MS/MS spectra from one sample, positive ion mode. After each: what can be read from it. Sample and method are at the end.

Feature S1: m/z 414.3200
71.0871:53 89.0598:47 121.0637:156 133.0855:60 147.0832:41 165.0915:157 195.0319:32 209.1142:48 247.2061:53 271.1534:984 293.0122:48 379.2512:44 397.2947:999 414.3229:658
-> Likely formula C23H40O5 ([M+NH4]+, ion C23H44NO5+). Observed at 1.6 min.
Chance of each structure for C23H40O5 [M+NH4]+: CCCCCCC(C)(C)c1ccc(OCCOCCOCCOCCO)cc1 (43%); nonoxynol 4, CCCCCCCCCc1ccc(OCCOCCOCCOCCO)cc1 (14%); CCCCCC(C)(CC)c1ccc(OCCOCCOCCOCCO)cc1 (3%); other (40%)
Assigned peaks: 414.3229 precursor; 397.2947 C23H41O5+ (loss of NH3); 271.1534 C14H23O5+ (loss of C9H21N); 165.0915 C10H13O2+

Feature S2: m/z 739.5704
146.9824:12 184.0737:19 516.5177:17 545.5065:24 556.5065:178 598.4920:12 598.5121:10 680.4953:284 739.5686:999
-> Likely formula C40H81N2O6P ([M+Na]+, ion C40H81N2NaO6P+). Class: Sphingolipids. Observed at 6.2 min.
Assigned peaks: 739.5686 precursor; 680.4953 C37H72NNaO6P+ (loss of C3H9N); 146.9824 C2H5NaO4P+

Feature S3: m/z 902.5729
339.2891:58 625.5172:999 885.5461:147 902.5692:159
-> Likely formula C47H81O13P ([M+NH4]+, ion C47H85NO13P+). Class: Glycerophospholipids. Observed at 5.5 min.
Assigned peaks: 902.5692 precursor; 885.5461 C47H82O13P+ (loss of NH3); 339.2891 C21H39O3+

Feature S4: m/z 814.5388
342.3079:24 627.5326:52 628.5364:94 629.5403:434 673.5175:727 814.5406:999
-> PE 42:9, C47H76NO8P, [M+H]+; phosphatidylethanolamine by its class-specific fragments. Observed at 6.2 min.
Assigned peaks: 814.5406 precursor; 673.5175 C45H69O4+ (loss of C2H8NO4P); 627.5326 C41H71O4+ (loss of C6H6NO4P)

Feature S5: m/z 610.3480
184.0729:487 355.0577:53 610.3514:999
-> PC 24:6, C32H52NO8P, [M+H]+; phosphatidylcholine by its class-specific fragments. Only the total of carbons and double bonds is known. Observed at 1.3 min.
Assigned peaks: 610.3514 precursor; 355.0577 C15H16O8P+; 184.0729 C5H15NO4P+

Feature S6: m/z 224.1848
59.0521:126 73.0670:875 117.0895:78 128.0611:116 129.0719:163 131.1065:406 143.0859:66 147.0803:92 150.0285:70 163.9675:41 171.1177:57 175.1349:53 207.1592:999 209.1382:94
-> Composition C10H26NO4+; not identified further. This ion alone may not settle the call. Observed at 0.5 min.
Assigned peaks: 207.1592 C10H23O4+ (loss of NH3); 131.1065 C7H15O2+ (loss of C3H11NO2)

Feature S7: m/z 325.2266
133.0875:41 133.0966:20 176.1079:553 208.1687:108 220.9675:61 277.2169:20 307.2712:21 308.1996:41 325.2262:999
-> Formula only (level 4): ion C21H29N2O+; adduct uncertain. Observed at 1.3 min.
Assigned peaks: 325.2262 precursor; 308.1996 C21H26NO+ (loss of NH3); 208.1687 C13H22NO+ (loss of C8H7N); 176.1079 C11H14NO+ (loss of C10H15N)

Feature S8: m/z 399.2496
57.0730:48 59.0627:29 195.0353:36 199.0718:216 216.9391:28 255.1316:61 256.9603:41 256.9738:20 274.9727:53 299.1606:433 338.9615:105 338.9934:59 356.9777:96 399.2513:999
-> [M+H]+ of C18H39O7P: Tri(butoxyethyl)phosphate, CCCCOCCOP(=O)(OCCOCCCC)OCCOCCCC, or an isomer much like it. Class: Organic phosphoric acids and derivatives. Observed at 1.3 min.
Chance of each structure for C18H39O7P [M+H]+: Tri(butoxyethyl)phosphate, CCCCOCCOP(=O)(OCCOCCCC)OCCOCCCC (47%); other (53%)
Assigned peaks: 399.2513 precursor; 299.1606 C12H28O6P+ (loss of C6H12O); 199.0718 C6H16O5P+

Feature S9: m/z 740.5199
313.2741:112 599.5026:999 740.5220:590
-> Composition C41H75NO8P+; not identified further. Class: Glycerophospholipids. Observed at 6.4 min.
Assigned peaks: 740.5220 precursor; 599.5026 C39H67O4+ (loss of C2H8NO4P); 313.2741 C19H37O3+

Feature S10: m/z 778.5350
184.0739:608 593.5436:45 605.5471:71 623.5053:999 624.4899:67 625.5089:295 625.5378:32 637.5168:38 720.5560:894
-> PC 36:6, C44H76NO8P, [M+H]+; phosphatidylcholine by its class-specific fragments. Only the total of carbons and double bonds is known. Observed at 6.3 min.
Assigned peaks: 623.5053 C41H67O4+ (loss of C3H10NO4P); 605.5471 C39H73O4+ (loss of C5H4NO4P); 184.0739 C5H15NO4P+

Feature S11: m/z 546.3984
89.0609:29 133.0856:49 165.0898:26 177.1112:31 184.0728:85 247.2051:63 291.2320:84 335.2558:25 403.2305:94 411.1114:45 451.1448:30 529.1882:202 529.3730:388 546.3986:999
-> Likely formula C29H52O8 ([M+NH4]+, ion C29H56NO8+). Observed at 1.4 min.
Chance of each structure for C29H52O8 [M+NH4]+: CCCCCCCCCc1ccc(OCCOCCOCCOCCOCCOCCOCCO)cc1 (37%); CCCCCCC(C)(C)c1ccc(OCCOCCOCCOCCOCCOCCOCCO)cc1 (9%); CC(C)CCCCCCc1ccc(OCCOCCOCCOCCOCCOCCOCCO)cc1 (4%); other (50%)
Assigned peaks: 546.3986 precursor; 529.3730 C29H53O8+ (loss of NH3); 403.2305 C20H35O8+ (loss of C9H21N); 291.2320 C19H31O2+; 247.2051 C17H27O+; 184.0728 C9H12O4+•; 165.0898 C10H13O2+

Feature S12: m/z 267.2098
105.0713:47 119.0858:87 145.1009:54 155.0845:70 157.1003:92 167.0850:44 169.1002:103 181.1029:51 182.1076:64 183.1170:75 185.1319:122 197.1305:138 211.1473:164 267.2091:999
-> Composition C20H27+; not identified further. Observed at 2.7 min.
Assigned peaks: 267.2091 precursor; 211.1473 C16H19+ (loss of C4H8); 185.1319 C14H17+ (loss of C6H10); 183.1170 C14H15+ (loss of C6H12); 169.1002 C13H13+ (loss of C7H14); 167.0850 C13H11+ (loss of C7H16); 157.1003 C12H13+ (loss of C8H14); 155.0845 C12H11+ (loss of C8H16); 145.1009 C11H13+ (loss of C9H14); 119.0858 C9H11+ (loss of C11H16)

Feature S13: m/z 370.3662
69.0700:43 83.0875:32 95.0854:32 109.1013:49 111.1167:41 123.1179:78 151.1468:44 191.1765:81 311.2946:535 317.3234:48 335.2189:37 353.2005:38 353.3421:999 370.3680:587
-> Composition C23H48NO2+; not identified further. Observed at 2.8 min.
Assigned peaks: 370.3680 precursor; 353.3421 C23H45O2+ (loss of NH3); 311.2946 C20H39O2+ (loss of C3H9N); 111.1167 C8H15+; 109.1013 C8H13+; 69.0700 C5H9+

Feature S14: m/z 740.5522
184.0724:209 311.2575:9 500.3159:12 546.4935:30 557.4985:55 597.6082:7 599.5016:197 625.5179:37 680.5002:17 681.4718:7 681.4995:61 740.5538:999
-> Composition C42H79NO7P+; not identified further. Observed at 6.3 min.
Assigned peaks: 740.5538 precursor; 680.5002 C39H71NO6P+ (loss of C3H8O); 599.5016 C39H67O4+ (loss of C3H12NO3P); 500.3159 C26H47NO6P+; 311.2575 C19H35O3+; 184.0724 C5H15NO4P+

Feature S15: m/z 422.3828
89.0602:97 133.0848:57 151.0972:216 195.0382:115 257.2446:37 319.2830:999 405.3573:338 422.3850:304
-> Likely formula C23H48O5 ([M+NH4]+, ion C23H52NO5+). Class: Organooxygen compounds. Observed at 2.9 min.
Assigned peaks: 422.3850 precursor; 405.3573 C23H49O5+ (loss of NH3); 319.2830 C18H39O4+ (loss of C5H13NO); 151.0972 C6H15O4+

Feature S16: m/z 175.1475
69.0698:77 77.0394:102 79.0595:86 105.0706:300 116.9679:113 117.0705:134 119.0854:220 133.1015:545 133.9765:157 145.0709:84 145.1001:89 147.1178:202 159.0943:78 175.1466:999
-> Composition C13H19+; not identified further. Observed at 2.7 min.
Assigned peaks: 175.1466 precursor; 147.1178 C11H15+ (loss of C2H4); 145.1001 C11H13+ (loss of C2H6); 133.1015 C10H13+ (loss of C3H6); 119.0854 C9H11+ (loss of C4H8); 117.0705 C9H9+ (loss of C4H10); 105.0706 C8H9+ (loss of C5H10); 77.0394 C6H5+ (loss of C7H14); 69.0698 C5H9+ (loss of C8H10)

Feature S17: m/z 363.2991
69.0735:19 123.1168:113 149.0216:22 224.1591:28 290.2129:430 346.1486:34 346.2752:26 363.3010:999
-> Likely formula C22H38N2O2 ([M+H]+, ion C22H39N2O2+). Observed at 0.7 min.
Assigned peaks: 363.3010 precursor; 346.2752 C22H36NO2+ (loss of NH3); 290.2129 C18H28NO2+ (loss of C4H11N); 123.1168 C9H15+

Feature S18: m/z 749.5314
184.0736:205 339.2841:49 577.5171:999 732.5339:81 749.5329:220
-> Likely formula C40H77O10P ([M+H]+, ion C40H78O10P+). Class: Glycerophospholipids. Observed at 6.0 min.
Assigned peaks: 749.5329 precursor; 577.5171 C37H69O4+ (loss of C3H9O6P); 184.0736 C9H12O4+•

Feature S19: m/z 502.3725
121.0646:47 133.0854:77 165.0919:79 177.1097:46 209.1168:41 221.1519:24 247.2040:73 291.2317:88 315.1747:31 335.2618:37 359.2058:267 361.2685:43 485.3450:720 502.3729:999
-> Likely formula C27H48O7 ([M+NH4]+, ion C27H52NO7+). Class: Benzene and substituted derivatives. Observed at 1.5 min.
Chance of each structure for C27H48O7 [M+NH4]+: CCCCCCC(C)(C)c1ccc(OCCOCCOCCOCCOCCOCCO)cc1 (13%); CCCCCCCCCc1ccc(OCCOCCOCCOCCOCCOCCO)cc1 (12%); other (75%)
Assigned peaks: 502.3729 precursor; 485.3450 C27H49O7+ (loss of NH3); 359.2058 C18H31O7+ (loss of C9H21N); 247.2040 C17H27O+; 209.1168 C12H17O3+; 165.0919 C10H13O2+; 121.0646 C8H9O+

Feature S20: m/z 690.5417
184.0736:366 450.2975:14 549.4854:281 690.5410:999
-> Level 3: PC O-30:1 | C38H76NO7P | [M+H]+. Observed at 6.3 min.
Assigned peaks: 690.5410 precursor; 549.4854 C35H65O4+ (loss of C3H12NO3P); 184.0736 C5H15NO4P+

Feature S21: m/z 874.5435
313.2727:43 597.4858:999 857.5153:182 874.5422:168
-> Likely formula C45H77O13P ([M+NH4]+, ion C45H81NO13P+). Class: Glycerophospholipids. Observed at 5.0 min.
Assigned peaks: 874.5422 precursor; 857.5153 C45H78O13P+ (loss of NH3); 313.2727 C19H37O3+

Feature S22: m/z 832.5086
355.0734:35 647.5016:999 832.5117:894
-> phosphatidylserine; PS 40:8; C46H74NO10P; [M+H]+. Observed at 5.0 min.

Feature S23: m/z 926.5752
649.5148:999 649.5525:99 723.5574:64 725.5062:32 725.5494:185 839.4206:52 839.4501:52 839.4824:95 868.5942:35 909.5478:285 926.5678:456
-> Level 3: PI 40:7 | C49H81O13P | [M+NH4]+. Observed at 5.3 min.
Assigned peaks: 926.5678 precursor; 909.5478 C49H82O13P+ (loss of NH3); 725.5494 C42H78O7P+

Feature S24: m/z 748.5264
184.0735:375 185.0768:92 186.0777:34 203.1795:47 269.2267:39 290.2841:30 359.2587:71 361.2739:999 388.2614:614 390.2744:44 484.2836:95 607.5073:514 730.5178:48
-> Composition C43H75NO7P+; not identified further. Class: Glycerophospholipids. Observed at 6.4 min.
Assigned peaks: 730.5178 C43H73NO6P+ (loss of H2O); 607.5073 C41H67O3+ (loss of C2H8NO4P); 484.2836 C25H43NO6P+; 390.2744 C20H41NO4P+; 361.2739 C23H37O3+; 359.2587 C23H35O3+; 203.1795 C15H23+; 184.0735 C5H15NO4P+

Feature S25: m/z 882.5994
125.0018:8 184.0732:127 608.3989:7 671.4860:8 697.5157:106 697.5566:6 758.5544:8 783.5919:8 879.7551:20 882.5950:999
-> Level 3: PC 44:10 | C52H84NO8P | [M+H]+. Observed at 6.2 min.
Assigned peaks: 882.5950 precursor; 783.5919 C52H79O5+ (loss of H6NO3P); 184.0732 C5H15NO4P+

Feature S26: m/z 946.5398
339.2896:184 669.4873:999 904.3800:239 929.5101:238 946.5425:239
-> The ion is best explained as C51H81NO13P+. Observed at 4.5 min.
Assigned peaks: 946.5425 precursor; 339.2896 C21H39O3+

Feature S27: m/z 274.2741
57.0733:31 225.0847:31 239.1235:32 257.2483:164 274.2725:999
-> Composition C16H36NO2+; not identified further. Observed at 2.3 min.
Assigned peaks: 274.2725 precursor; 257.2483 C16H33O2+ (loss of NH3)

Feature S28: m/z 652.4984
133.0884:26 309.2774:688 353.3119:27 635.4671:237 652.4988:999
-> Likely formula C34H66O10 ([M+NH4]+, ion C34H70NO10+). Observed at 3.0 min.
Chance of each structure for C34H66O10 [M+NH4]+: CCCCCCCCC=CCCCCCCCC(=O)OCCOCCOCCOCCOCCOCCOCCOCCO (46%); other (54%)
Assigned peaks: 652.4988 precursor; 309.2774 C20H37O2+

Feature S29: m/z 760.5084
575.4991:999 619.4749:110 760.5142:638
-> Lipid: PS 34:2 (C40H74NO10P, [M+H]+). Observed at 5.5 min.

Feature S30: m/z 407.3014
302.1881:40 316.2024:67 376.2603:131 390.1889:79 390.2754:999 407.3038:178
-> Likely formula C22H35N3O3 ([M+NH4]+, ion C22H39N4O3+). Observed at 0.5 min.
Assigned peaks: 407.3038 precursor; 390.2754 C22H36N3O3+ (loss of NH3); 376.2603 C21H34N3O3+ (loss of CH5N)

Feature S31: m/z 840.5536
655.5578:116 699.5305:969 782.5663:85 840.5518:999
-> phosphatidylethanolamine; PE 44:10; C49H78NO8P; [M+H]+. Observed at 6.4 min.

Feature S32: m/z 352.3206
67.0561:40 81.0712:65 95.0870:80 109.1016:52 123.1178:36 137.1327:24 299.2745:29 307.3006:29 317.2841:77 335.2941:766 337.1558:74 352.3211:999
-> Composition C22H42NO2+; not identified further. Observed at 2.1 min.
Assigned peaks: 352.3211 precursor; 335.2941 C22H39O2+ (loss of NH3); 317.2841 C22H37O+ (loss of H2O + NH3); 123.1178 C9H15+; 109.1016 C8H13+

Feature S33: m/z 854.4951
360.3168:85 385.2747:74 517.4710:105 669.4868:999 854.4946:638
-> Lipid: PS 42:11 (C48H72NO10P, [M+H]+). Observed at 4.5 min.
Assigned peaks: 854.4946 precursor; 385.2747 C25H37O3+

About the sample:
Organism: Mus musculus
Method: positive ion mode
Genotype: db/m control
Health: control
Material: Retina
Dataset: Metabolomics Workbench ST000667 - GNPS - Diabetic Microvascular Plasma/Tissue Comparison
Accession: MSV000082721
